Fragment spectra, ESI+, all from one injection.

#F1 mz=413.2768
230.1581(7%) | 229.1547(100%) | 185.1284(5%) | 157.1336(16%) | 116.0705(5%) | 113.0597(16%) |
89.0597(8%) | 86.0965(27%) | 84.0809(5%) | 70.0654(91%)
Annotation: Likely formula C20H36N4O5 ([M+H]+, ion C20H37N4O5+). (p = 0.99). It comes off at 3.1 min.
Peaks:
- m/z 70.0654 C4H8N+
- m/z 84.0809 C5H10N+
- m/z 86.0965 C5H12N+
- m/z 113.0597 C6H9O2+
- m/z 116.0705 C5H10NO2+
- m/z 157.1336 C8H17N2O+
- m/z 185.1284 C9H17N2O2+
- m/z 229.1547 C11H21N2O3+

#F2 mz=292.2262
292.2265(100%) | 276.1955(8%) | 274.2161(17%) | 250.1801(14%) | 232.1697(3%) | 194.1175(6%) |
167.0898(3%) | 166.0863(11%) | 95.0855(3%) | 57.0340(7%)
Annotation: The ion is C18H30NO2+. (p = 0.97). It comes off at 4.2 min.
Peaks:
- m/z 57.0340 C3H5O+
- m/z 95.0855 C7H11+
- m/z 166.0863 C9H12NO2+
- m/z 194.1175 C11H16NO2+
- m/z 232.1697 C15H22NO+
- m/z 250.1801 C15H24NO2+
- m/z 274.2161 C18H28NO+
- m/z 276.1955 C17H26NO2+
- m/z 292.2265 C18H30NO2+ precursor

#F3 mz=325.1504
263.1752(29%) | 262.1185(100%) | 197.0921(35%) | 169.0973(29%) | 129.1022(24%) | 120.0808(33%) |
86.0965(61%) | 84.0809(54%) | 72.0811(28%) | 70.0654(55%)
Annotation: Best ion formula, uncertain: C14H21N4O5+. (p = 0.80). It comes off at 2.9 min.
Peaks:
- m/z 70.0654 C4H8N+
- m/z 72.0811 C4H10N+
- m/z 84.0809 C5H10N+
- m/z 86.0965 C5H12N+
- m/z 120.0808 C8H10N+
- m/z 129.1022 C6H13N2O+
- m/z 169.0973 C8H13N2O2+
- m/z 197.0921 C9H13N2O3+
- m/z 262.1185 C13H16N3O3+

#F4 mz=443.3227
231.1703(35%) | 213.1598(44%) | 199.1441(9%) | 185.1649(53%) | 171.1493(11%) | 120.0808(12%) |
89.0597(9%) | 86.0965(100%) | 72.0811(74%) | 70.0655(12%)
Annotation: Likely formula C22H42N4O5 ([M+H]+, ion C22H43N4O5+). (p = 0.99). It comes off at 3.3 min.
Peaks:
- m/z 70.0655 C4H8N+
- m/z 72.0811 C4H10N+
- m/z 86.0965 C5H12N+
- m/z 120.0808 C8H10N+
- m/z 171.1493 C9H19N2O+
- m/z 185.1649 C10H21N2O+
- m/z 199.1441 C10H19N2O2+
- m/z 213.1598 C11H21N2O2+
- m/z 231.1703 C11H23N2O3+

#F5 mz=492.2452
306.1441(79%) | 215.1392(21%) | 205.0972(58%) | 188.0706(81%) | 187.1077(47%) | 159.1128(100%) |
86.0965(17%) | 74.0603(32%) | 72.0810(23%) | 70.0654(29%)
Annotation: Likely formula C23H33N5O7 ([M+H]+, ion C23H34N5O7+). (p = 0.99). It comes off at 2.9 min.
Peaks:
- m/z 70.0654 C4H8N+
- m/z 72.0810 C4H10N+
- m/z 74.0603 C3H8NO+
- m/z 86.0965 C5H12N+
- m/z 159.1128 C7H15N2O2+
- m/z 187.1077 C8H15N2O3+
- m/z 188.0706 C11H10NO2+
- m/z 205.0972 C11H13N2O2+
- m/z 215.1392 C10H19N2O3+
- m/z 306.1441 C15H20N3O4+
Ranked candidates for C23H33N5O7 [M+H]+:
- CC(C)C(NC(=O)C(N)CO)C(=O)NC(C(=O)NC(Cc1c[nH]c2ccccc12)C(=O)O)C(C)O (in silico), p=0.21
- none of these, p=0.79

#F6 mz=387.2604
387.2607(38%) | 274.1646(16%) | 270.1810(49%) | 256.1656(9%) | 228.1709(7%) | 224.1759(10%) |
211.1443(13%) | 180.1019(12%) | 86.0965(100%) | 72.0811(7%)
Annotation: Likely formula C18H34N4O5 ([M+H]+, ion C18H35N4O5+). (p = 0.98). It comes off at 3.5 min.
Peaks:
- m/z 72.0811 C4H10N+
- m/z 86.0965 C5H12N+
- m/z 180.1019 C10H14NO2+
- m/z 211.1443 C11H19N2O2+
- m/z 224.1759 C12H22N3O+
- m/z 228.1709 C11H22N3O2+
- m/z 256.1656 C12H22N3O3+
- m/z 270.1810 C13H24N3O3+
- m/z 274.1646 C13H24NO5+
- m/z 387.2607 C18H35N4O5+ precursor

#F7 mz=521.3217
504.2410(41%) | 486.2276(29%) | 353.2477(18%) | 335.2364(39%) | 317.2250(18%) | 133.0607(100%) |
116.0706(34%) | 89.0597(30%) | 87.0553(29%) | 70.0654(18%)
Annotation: The ion is C28H45N2O7+. (p = 0.95). It comes off at 3.9 min.
Peaks:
- m/z 70.0654 C4H8N+
- m/z 87.0553 C3H7N2O+
- m/z 116.0706 C5H10NO2+
- m/z 133.0607 C4H9N2O3+
- m/z 353.2477 C24H33O2+

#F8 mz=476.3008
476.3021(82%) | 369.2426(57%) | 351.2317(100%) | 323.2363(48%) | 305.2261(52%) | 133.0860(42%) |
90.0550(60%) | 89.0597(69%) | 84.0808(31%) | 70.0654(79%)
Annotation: The ion is C27H42NO6+. (p = 0.98). It comes off at 4.0 min.
Peaks:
- m/z 70.0654 C4H8N+
- m/z 84.0808 C5H10N+
- m/z 90.0550 C3H8NO2+
- m/z 323.2363 C23H31O+
- m/z 351.2317 C24H31O2+
- m/z 369.2426 C24H33O3+
- m/z 476.3021 C27H42NO6+ precursor

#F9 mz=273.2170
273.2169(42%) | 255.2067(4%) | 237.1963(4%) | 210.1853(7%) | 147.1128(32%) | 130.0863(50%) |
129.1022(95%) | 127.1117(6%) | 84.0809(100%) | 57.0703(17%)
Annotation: [M+H]+, C14H28N2O3, CCCCCCCC(=O)NC(CCCCN)C(=O)O, Lys-C8:0 [level 2]. It comes off at 3.4 min.
Peaks:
- m/z 57.0703 C4H9+ (*CCCC)
- m/z 84.0809 C5H10N+
- m/z 127.1117 C8H15O+ (*C(=O)CCCCCCC)
- m/z 129.1022 C6H13N2O+
- m/z 130.0863 C6H12NO2+ (*C(CCCCN)C(=O)O)
- m/z 147.1128 C6H15N2O2+ (*NC(CCCCN)C(=O)O)
- m/z 210.1853 C13H24NO+
- m/z 237.1963 C14H25N2O+
- m/z 255.2067 C14H27N2O2+
- m/z 273.2169 C14H29N2O3+ precursor

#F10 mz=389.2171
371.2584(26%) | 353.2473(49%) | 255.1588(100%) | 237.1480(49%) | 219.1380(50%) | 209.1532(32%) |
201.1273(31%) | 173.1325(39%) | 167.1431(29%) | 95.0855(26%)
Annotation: Likely formula C19H32O8 ([M+H]+, ion C19H33O8+). (p = 0.96). It comes off at 4.2 min.
Peaks:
- m/z 95.0855 C7H11+
- m/z 167.1431 C11H19O+
- m/z 173.1325 C13H17+
- m/z 201.1273 C14H17O+
- m/z 209.1532 C13H21O2+
- m/z 237.1480 C14H21O3+
- m/z 255.1588 C14H23O4+

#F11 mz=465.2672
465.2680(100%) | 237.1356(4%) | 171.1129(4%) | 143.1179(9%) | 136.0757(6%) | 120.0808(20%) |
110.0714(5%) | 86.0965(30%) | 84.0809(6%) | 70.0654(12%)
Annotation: Likely formula C23H36N4O6 ([M+H]+, ion C23H37N4O6+). Class: Polypeptides. (p = 0.93). It comes off at 3.1 min.
Peaks:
- m/z 70.0654 C4H8N+
- m/z 84.0809 C5H10N+
- m/z 86.0965 C5H12N+
- m/z 110.0714 C5H8N3+
- m/z 120.0808 C8H10N+
- m/z 136.0757 C8H10NO+
- m/z 143.1179 C7H15N2O+
- m/z 171.1129 C8H15N2O2+
- m/z 465.2680 C23H37N4O6+ precursor

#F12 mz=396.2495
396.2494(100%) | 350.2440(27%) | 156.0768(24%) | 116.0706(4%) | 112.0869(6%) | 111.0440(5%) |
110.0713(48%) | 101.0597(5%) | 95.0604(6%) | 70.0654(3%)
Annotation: Likely formula C20H33N3O5 ([M+H]+, ion C20H34N3O5+). Class: Carboxylic acids and derivatives. (p = 0.92). It comes off at 3.4 min.
Peaks:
- m/z 70.0654 C4H8N+
- m/z 95.0604 C5H7N2+
- m/z 101.0597 C5H9O2+
- m/z 110.0713 C5H8N3+
- m/z 111.0440 C6H7O2+
- m/z 112.0869 C5H10N3+
- m/z 116.0706 C5H10NO2+
- m/z 156.0768 C6H10N3O2+
- m/z 350.2440 C19H32N3O3+
- m/z 396.2494 C20H34N3O5+ precursor
Ranked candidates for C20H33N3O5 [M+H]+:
- O=C(O)CCCCCCCCCCCCC(=O)NC(Cc1cnc[nH]1)C(=O)O (in silico), p=0.20
- none of these, p=0.80

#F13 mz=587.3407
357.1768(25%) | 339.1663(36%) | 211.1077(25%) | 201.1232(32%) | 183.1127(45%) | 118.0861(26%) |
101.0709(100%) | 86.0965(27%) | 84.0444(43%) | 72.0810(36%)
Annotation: Likely formula C26H46N6O9 ([M+H]+, ion C26H47N6O9+). (p = 0.96). It comes off at 2.9 min.
Peaks:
- m/z 72.0810 C4H10N+
- m/z 84.0444 C4H6NO+
- m/z 86.0965 C5H12N+
- m/z 101.0709 C4H9N2O+
- m/z 118.0861 C5H12NO2+
- m/z 183.1127 C9H15N2O2+
- m/z 201.1232 C9H17N2O3+
- m/z 211.1077 C10H15N2O3+
- m/z 357.1768 C15H25N4O6+

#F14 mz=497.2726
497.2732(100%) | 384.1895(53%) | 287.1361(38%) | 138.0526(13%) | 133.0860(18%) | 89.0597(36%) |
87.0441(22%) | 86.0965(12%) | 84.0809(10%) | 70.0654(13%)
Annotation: Likely formula C25H38N4O5 ([M+Na]+, ion C25H38N4NaO5+). Class: Polypeptides. (p = 0.92). It comes off at 3.5 min.
Peaks:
- m/z 70.0654 C4H8N+
- m/z 84.0809 C5H10N+
- m/z 86.0965 C5H12N+
- m/z 87.0441 C4H7O2+
- m/z 138.0526 C5H9NNaO2+
- m/z 384.1895 C19H27N3NaO4+
- m/z 497.2732 C25H38N4NaO5+ precursor
Ranked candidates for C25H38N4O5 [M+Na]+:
- CCC(C)C(NC(=O)C1CCCN1C(=O)C(Cc1ccccc1)NC(=O)C(N)C(C)C)C(=O)O (in silico), p=0.07
- CC(C)CC(NC(=O)C1CCCN1C(=O)C(Cc1ccccc1)NC(=O)C(N)C(C)C)C(=O)O (in silico), p=0.06
- none of these, p=0.87

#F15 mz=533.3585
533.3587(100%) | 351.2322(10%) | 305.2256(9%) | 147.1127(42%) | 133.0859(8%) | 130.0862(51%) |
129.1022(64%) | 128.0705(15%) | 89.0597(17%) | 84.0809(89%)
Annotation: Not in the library, but it fragments like a known compound (CCCCCCCCCCCCCCC(=O)NC(CCCCN)C(=O)O) offset by +162.0317 = +C9H6O3. So [M+H]+ of C30H48N2O6. The scaffold is a hypothesis. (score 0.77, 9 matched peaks). It comes off at 3.6 min.
Peaks:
- m/z 84.0809 C5H10N+
- m/z 129.1022 C6H13N2O+
- m/z 130.0862 C6H12NO2+
- m/z 147.1127 C6H15N2O2+
- m/z 533.3587 C30H49N2O6+ precursor

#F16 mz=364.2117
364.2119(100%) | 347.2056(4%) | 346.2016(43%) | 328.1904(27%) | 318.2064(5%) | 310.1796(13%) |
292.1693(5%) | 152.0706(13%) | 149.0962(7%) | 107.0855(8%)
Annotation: Likely formula C20H29NO5 ([M+H]+, ion C20H30NO5+). (p = 0.70). It comes off at 4.1 min.
Peaks:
- m/z 107.0855 C8H11+
- m/z 149.0962 C10H13O+
- m/z 152.0706 C8H10NO2+
- m/z 292.1693 C20H22NO+
- m/z 310.1796 C20H24NO2+
- m/z 318.2064 C19H28NO3+
- m/z 328.1904 C20H26NO3+
- m/z 346.2016 C20H28NO4+
- m/z 364.2119 C20H30NO5+ precursor

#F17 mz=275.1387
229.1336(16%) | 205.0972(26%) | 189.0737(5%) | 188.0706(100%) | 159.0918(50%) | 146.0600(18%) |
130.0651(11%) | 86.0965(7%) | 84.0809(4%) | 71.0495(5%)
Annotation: Likely formula C15H18N2O3 ([M+H]+, ion C15H19N2O3+). (p = 0.98). It comes off at 3.6 min.
Peaks:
- m/z 71.0495 C4H7O+
- m/z 84.0809 C5H10N+
- m/z 86.0965 C5H12N+
- m/z 130.0651 C9H8N+
- m/z 146.0600 C9H8NO+
- m/z 159.0918 C10H11N2+
- m/z 188.0706 C11H10NO2+
- m/z 205.0972 C11H13N2O2+
- m/z 229.1336 C14H17N2O+
Ranked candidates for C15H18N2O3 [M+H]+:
- 3-(1H-indol-3-yl)-2-(2-methylpropanamido)propanoic acid, CC(C)C(=O)NC(Cc1c[nH]c2ccccc12)C(=O)O, p=0.07
- C4:0 N-Acyl Tryptophan, CCCC(=O)NC(Cc1c[nH]c2ccccc12)C(=O)O (in silico), p=0.05
- none of these, p=0.88

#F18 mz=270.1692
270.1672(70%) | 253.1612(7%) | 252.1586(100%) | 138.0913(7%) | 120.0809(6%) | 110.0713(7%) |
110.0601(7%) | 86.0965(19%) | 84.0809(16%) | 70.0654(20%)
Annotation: Unknown. It comes off at 3.1 min.

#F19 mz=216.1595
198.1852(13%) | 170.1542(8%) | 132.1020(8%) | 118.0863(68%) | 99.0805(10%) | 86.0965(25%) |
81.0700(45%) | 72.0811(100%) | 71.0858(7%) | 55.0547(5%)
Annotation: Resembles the [M+H]+ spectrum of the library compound (CCCCCCCCC(=O)NC(CCC)C(=O)O, m/z 258.2064); the precursor differs by -C3H6. Likely C11H21NO3, observed as [M+H]+. Suggests C3H6 fewer (shorter chain). The formula is firmer than the structure. It comes off at 3.8 min.
Peaks:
- m/z 55.0547 C4H7+
- m/z 71.0858 C5H11+
- m/z 72.0811 C4H10N+
- m/z 81.0700 C6H9+
- m/z 86.0965 C5H12N+
- m/z 99.0805 C6H11O+
- m/z 118.0863 C5H12NO2+
- m/z 132.1020 C6H14NO2+
- m/z 170.1542 C10H20NO+

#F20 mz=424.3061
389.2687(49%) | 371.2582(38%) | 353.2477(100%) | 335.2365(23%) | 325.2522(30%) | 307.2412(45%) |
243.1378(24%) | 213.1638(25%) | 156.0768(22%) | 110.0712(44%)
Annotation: 3-alpha-7-beta-12-keto, CC(CCC(=O)O)C1CCC2C3C(O)CC4CC(O)CCC4(C)C3CC(=O)C12C or a close isomer (C24H38O5, [M+NH4]+). Class: Steroids and steroid derivatives. (p = 0.91). It comes off at 4.1 min.
Peaks:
- m/z 213.1638 C16H21+
- m/z 307.2412 C23H31+
- m/z 325.2522 C23H33O+
- m/z 335.2365 C24H31O+
- m/z 353.2477 C24H33O2+
- m/z 371.2582 C24H35O3+
- m/z 389.2687 C24H37O4+
Ranked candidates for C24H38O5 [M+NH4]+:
- 3-alpha-7-beta-12-keto, CC(CCC(=O)O)C1CCC2C3C(O)CC4CC(O)CCC4(C)C3CC(=O)C12C, p=0.38
- none of these, p=0.62

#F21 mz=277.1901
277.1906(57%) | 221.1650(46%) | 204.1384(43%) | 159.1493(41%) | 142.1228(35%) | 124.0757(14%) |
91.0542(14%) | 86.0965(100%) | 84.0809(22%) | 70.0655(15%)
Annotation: Likely formula C16H24N2O2 ([M+H]+, ion C16H25N2O2+). (p = 0.97). It comes off at 3.4 min.
Peaks:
- m/z 70.0655 C4H8N+
- m/z 84.0809 C5H10N+
- m/z 86.0965 C5H12N+
- m/z 91.0542 C7H7+
- m/z 124.0757 C7H10NO+
- m/z 142.1228 C8H16NO+
- m/z 159.1493 C8H19N2O+
- m/z 204.1384 C13H18NO+
- m/z 221.1650 C13H21N2O+
- m/z 277.1906 C16H25N2O2+ precursor
Ranked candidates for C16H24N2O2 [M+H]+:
- CCC(=O)NCCCCCNC(=O)Cc1ccccc1 (in silico), p=0.20
- none of these, p=0.80

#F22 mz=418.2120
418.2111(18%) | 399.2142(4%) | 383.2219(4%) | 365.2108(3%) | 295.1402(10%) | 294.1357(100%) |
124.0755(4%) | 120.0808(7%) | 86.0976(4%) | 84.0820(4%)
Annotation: Not annotated. It comes off at 3.9 min.

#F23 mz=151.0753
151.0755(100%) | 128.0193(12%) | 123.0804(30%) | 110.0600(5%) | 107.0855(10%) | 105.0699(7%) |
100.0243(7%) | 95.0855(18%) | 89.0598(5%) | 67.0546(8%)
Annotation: The ion is C9H11O2+. (p = 0.96). It comes off at 4.2 min.
Peaks:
- m/z 67.0546 C5H7+
- m/z 95.0855 C7H11+
- m/z 105.0699 C8H9+
- m/z 107.0855 C8H11+
- m/z 123.0804 C8H11O+
- m/z 151.0755 C9H11O2+ precursor

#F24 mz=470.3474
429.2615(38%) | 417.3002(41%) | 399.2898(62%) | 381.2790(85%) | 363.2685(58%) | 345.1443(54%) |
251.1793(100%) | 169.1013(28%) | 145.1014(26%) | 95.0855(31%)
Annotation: Likely formula C26H44O6 ([M+NH4]+, ion C26H48NO6+). Class: Steroids and steroid derivatives. (p = 0.94). It comes off at 4.1 min.
Peaks:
- m/z 95.0855 C7H11+
- m/z 145.1014 C11H13+
- m/z 169.1013 C13H13+
- m/z 251.1793 C19H23+
- m/z 381.2790 C26H37O2+
- m/z 399.2898 C26H39O3+
- m/z 417.3002 C26H41O4+
Ranked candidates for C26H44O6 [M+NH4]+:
- CCC1C(O)C2C(CC(O)C3(C)C2CC(O)C3C(C)CCC(=O)O)C2(C)CCC(O)CC12, p=0.09
- CC(C=CC(C)C1CC(O)C2C1(C)CCC1C3(C)CCC(O)C(O)C3C(O)CC12O)CO, p=0.03
- none of these, p=0.88

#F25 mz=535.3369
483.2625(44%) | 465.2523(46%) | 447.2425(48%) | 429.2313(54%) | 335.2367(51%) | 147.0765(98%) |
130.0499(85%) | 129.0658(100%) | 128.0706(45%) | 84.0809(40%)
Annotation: The ion is C29H47N2O7+. (p = 0.99). It comes off at 4.0 min.
Peaks:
- m/z 84.0809 C5H10N+
- m/z 128.0706 C6H10NO2+
- m/z 129.0658 C5H9N2O2+
- m/z 130.0499 C5H8NO3+
- m/z 147.0765 C5H11N2O3+

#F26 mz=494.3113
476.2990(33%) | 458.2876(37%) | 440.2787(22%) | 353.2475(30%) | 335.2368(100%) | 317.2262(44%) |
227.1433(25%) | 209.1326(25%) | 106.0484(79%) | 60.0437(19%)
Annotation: Likely formula C27H43NO7 ([M+H]+, ion C27H44NO7+). (p = 0.96). It comes off at 4.0 min.
Peaks:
- m/z 60.0437 C2H6NO+
- m/z 209.1326 C16H17+
- m/z 227.1433 C16H19O+
- m/z 317.2262 C24H29+
- m/z 335.2368 C24H31O+
- m/z 353.2475 C24H33O2+
- m/z 440.2787 C27H38NO4+
- m/z 458.2876 C27H40NO5+
- m/z 476.2990 C27H42NO6+
Ranked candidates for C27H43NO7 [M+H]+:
- CC(CCC(=O)NC(CO)C(=O)O)C1CCC2C3C(=O)CC4CC(O)CCC4(C)C3CC(O)C12C (in silico), p=0.11
- CC(CCC(=O)NC(CO)C(=O)O)C1CCC2C3C(=O)C(O)C4CC(O)CCC4(C)C3CCC12C (in silico), p=0.03
- none of these, p=0.86

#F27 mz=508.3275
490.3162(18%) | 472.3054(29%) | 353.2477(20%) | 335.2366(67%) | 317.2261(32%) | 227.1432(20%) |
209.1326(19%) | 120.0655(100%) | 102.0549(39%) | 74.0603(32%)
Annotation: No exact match. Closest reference: Thr-bMCA, CC(O)C(NC(=O)CCC(C)C1CCC2C3C(O)C(O)C4CC(O)CCC4(C)C3CCC12C)C(=O)O ([M+H]+ 510.3425), shifted by -2.0157 (-H2). So [M+H]+ of C28H45NO7. Likely change: two fewer hydrogens (one more ring or double bond). The scaffold is a hypothesis. It comes off at 4.1 min.
Peaks:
- m/z 102.0549 C4H8NO2+
- m/z 120.0655 C4H10NO3+
- m/z 209.1326 C16H17+
- m/z 227.1432 C16H19O+
- m/z 472.3054 C28H42NO5+

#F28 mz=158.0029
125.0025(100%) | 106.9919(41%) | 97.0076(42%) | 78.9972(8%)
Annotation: Unassigned. It comes off at 2.8 min.

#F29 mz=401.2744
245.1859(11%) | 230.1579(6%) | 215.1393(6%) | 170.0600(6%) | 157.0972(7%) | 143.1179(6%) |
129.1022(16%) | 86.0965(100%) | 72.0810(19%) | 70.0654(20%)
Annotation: Likely formula C19H36N4O5 ([M+H]+, ion C19H37N4O5+). (p = 0.98). It comes off at 3.1 min.
Peaks:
- m/z 70.0654 C4H8N+
- m/z 72.0810 C4H10N+
- m/z 86.0965 C5H12N+
- m/z 129.1022 C6H13N2O+
- m/z 143.1179 C7H15N2O+
- m/z 157.0972 C7H13N2O2+
- m/z 170.0600 C11H8NO+
- m/z 215.1393 C10H19N2O3+
- m/z 245.1859 C12H25N2O3+

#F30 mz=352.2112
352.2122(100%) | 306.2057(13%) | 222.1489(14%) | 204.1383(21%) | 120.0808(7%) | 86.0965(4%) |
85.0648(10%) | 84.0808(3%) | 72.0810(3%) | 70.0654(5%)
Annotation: The ion is C19H30NO5+. (p = 1.00). It comes off at 2.7 min.
Peaks:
- m/z 70.0654 C4H8N+
- m/z 72.0810 C4H10N+
- m/z 84.0808 C5H10N+
- m/z 85.0648 C5H9O+
- m/z 86.0965 C5H12N+
- m/z 120.0808 C8H10N+
- m/z 204.1383 C13H18NO+
- m/z 222.1489 C13H20NO2+
- m/z 306.2057 C18H28NO3+
- m/z 352.2122 C19H30NO5+ precursor

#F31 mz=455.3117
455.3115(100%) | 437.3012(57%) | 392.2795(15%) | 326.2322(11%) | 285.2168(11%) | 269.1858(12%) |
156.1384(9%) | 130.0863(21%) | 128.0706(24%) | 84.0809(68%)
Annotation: The ion is C24H43N2O6+. (p = 0.99). It comes off at 3.9 min.
Peaks:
- m/z 84.0809 C5H10N+
- m/z 128.0706 C6H10NO2+
- m/z 130.0863 C6H12NO2+
- m/z 156.1384 C9H18NO+
- m/z 269.1858 C14H25N2O3+
- m/z 285.2168 C15H29N2O3+
- m/z 326.2322 C18H32NO4+
- m/z 392.2795 C23H38NO4+
- m/z 437.3012 C24H41N2O5+
- m/z 455.3115 C24H43N2O6+ precursor

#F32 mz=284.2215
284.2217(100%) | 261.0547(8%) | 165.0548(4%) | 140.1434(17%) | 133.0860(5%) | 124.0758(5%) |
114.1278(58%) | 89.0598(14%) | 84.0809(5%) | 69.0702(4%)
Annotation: Likely formula C16H29NO3 ([M+H]+, ion C16H30NO3+). (p = 0.82). It comes off at 3.6 min.
Peaks:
- m/z 69.0702 C5H9+
- m/z 84.0809 C5H10N+
- m/z 114.1278 C7H16N+
- m/z 124.0758 C7H10NO+
- m/z 140.1434 C9H18N+
- m/z 284.2217 C16H30NO3+ precursor

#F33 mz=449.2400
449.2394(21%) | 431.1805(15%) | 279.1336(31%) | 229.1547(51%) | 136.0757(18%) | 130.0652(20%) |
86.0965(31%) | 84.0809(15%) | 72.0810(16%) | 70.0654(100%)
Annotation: Likely formula C22H32N4O6 ([M+H]+, ion C22H33N4O6+). (p = 0.92). It comes off at 2.8 min.
Peaks:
- m/z 70.0654 C4H8N+
- m/z 72.0810 C4H10N+
- m/z 84.0809 C5H10N+
- m/z 86.0965 C5H12N+
- m/z 130.0652 C9H8N+
- m/z 136.0757 C8H10NO+
- m/z 229.1547 C11H21N2O3+
- m/z 279.1336 C14H19N2O4+
- m/z 449.2394 C22H33N4O6+ precursor
Ranked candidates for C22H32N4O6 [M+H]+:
- CCC(C)C(NC(=O)CN)C(=O)N1CCCC1C(=O)NC(Cc1ccc(O)cc1)C(=O)O (in silico), p=0.09
- CC(C)CC(NC(=O)CN)C(=O)N1CCCC1C(=O)NC(Cc1ccc(O)cc1)C(=O)O (in silico), p=0.03
- none of these, p=0.88

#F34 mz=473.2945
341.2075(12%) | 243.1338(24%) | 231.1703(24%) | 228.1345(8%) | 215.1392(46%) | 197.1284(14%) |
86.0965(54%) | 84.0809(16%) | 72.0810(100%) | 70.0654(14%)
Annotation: Likely formula C22H40N4O7 ([M+H]+, ion C22H41N4O7+). (p = 0.95). It comes off at 3.2 min.
Peaks:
- m/z 70.0654 C4H8N+
- m/z 72.0810 C4H10N+
- m/z 84.0809 C5H10N+
- m/z 86.0965 C5H12N+
- m/z 197.1284 C10H17N2O2+
- m/z 215.1392 C10H19N2O3+
- m/z 228.1345 C10H18N3O3+
- m/z 231.1703 C11H23N2O3+
- m/z 243.1338 C11H19N2O4+
- m/z 341.2075 C17H29N2O5+

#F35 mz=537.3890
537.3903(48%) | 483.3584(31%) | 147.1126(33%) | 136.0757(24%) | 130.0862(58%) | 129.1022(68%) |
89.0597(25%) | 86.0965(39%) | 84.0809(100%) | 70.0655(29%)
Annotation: Likely formula C30H52N2O6 ([M+H]+, ion C30H53N2O6+). Class: Steroids and steroid derivatives. (p = 0.76). It comes off at 3.3 min.
Peaks:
- m/z 70.0655 C4H8N+
- m/z 84.0809 C5H10N+
- m/z 86.0965 C5H12N+
- m/z 129.1022 C6H13N2O+
- m/z 130.0862 C6H12NO2+
- m/z 136.0757 C8H10NO+
- m/z 147.1126 C6H15N2O2+
- m/z 483.3584 C30H47N2O3+
- m/z 537.3903 C30H53N2O6+ precursor
Ranked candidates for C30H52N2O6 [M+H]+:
- Lys-CA, CC(CCC(=O)NC(CCCCN)C(=O)O)C1CCC2C3C(O)CC4CC(O)CCC4(C)C3CC(O)C12C, p=0.10
- Lys-bMCA, CC(CCC(=O)NC(CCCCN)C(=O)O)C1CCC2C3C(O)C(O)C4CC(O)CCC4(C)C3CCC12C (in silico), p=0.06
- none of these, p=0.84

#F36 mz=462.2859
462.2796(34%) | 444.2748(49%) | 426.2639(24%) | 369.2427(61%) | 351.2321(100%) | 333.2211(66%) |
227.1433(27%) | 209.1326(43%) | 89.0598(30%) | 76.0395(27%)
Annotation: Likely formula C26H39NO6 ([M+H]+, ion C26H40NO6+). (p = 0.83). It comes off at 4.1 min.
Peaks:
- m/z 76.0395 C2H6NO2+
- m/z 209.1326 C16H17+
- m/z 227.1433 C16H19O+
- m/z 333.2211 C24H29O+
- m/z 351.2321 C24H31O2+
- m/z 369.2427 C24H33O3+
- m/z 426.2639 C26H36NO4+
- m/z 444.2748 C26H38NO5+
- m/z 462.2796 C26H40NO6+ precursor
Ranked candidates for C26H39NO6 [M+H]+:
- CC(CCC(=O)NCC(=O)O)C1CCC2C3C(=O)CC4CC(=O)CCC4(C)C3CC(O)C12C (in silico), p=0.17
- none of these, p=0.83

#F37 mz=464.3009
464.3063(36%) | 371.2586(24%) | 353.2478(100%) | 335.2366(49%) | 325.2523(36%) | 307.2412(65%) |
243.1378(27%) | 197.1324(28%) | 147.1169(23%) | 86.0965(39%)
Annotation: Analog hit: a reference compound | CC(CCC(=O)OCCN)C1CCC2C3C(O)CC4CC(O)CCC4(C)C3CC(=O)C12C | [M+H]+ | delta +13.9793 | +O -H2. Ion C26H42NO6+, neutral C26H41NO6. The scaffold is a hypothesis. It comes off at 3.7 min.
Peaks:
- m/z 147.1169 C11H15+
- m/z 197.1324 C15H17+
- m/z 243.1378 C16H19O2+
- m/z 307.2412 C23H31+
- m/z 325.2523 C23H33O+
- m/z 335.2366 C24H31O+
- m/z 353.2478 C24H33O2+
- m/z 371.2586 C24H35O3+

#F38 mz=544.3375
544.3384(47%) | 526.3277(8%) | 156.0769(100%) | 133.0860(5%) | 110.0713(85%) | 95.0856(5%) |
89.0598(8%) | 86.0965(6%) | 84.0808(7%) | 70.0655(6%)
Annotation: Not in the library, but it fragments like His-DCA (CC(CCC(=O)NC(Cc1c[nH]cn1)C(=O)O)C1CCC2C3CCC4CC(O)CCC4(C)C3CC(O)C12C) offset by +13.9793 = +O -H2. Ion C30H46N3O6+, neutral C30H45N3O6. Most simply CH2 oxidized to a carbonyl, position undetermined. The scaffold is a hypothesis. It comes off at 3.8 min.
Peaks:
- m/z 95.0856 C7H11+
- m/z 110.0713 C5H8N3+
- m/z 156.0769 C6H10N3O2+
- m/z 544.3384 C30H46N3O6+ precursor

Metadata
Sample origin: Homo sapiens
MS platform: Q Exactive
Study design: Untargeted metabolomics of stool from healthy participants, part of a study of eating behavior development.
Material: stool
Method: C18 RP-UHPLC, Q Exactive, positive mode
Extract: ethanol-water (9:1)
Clinical group: healthy
Study: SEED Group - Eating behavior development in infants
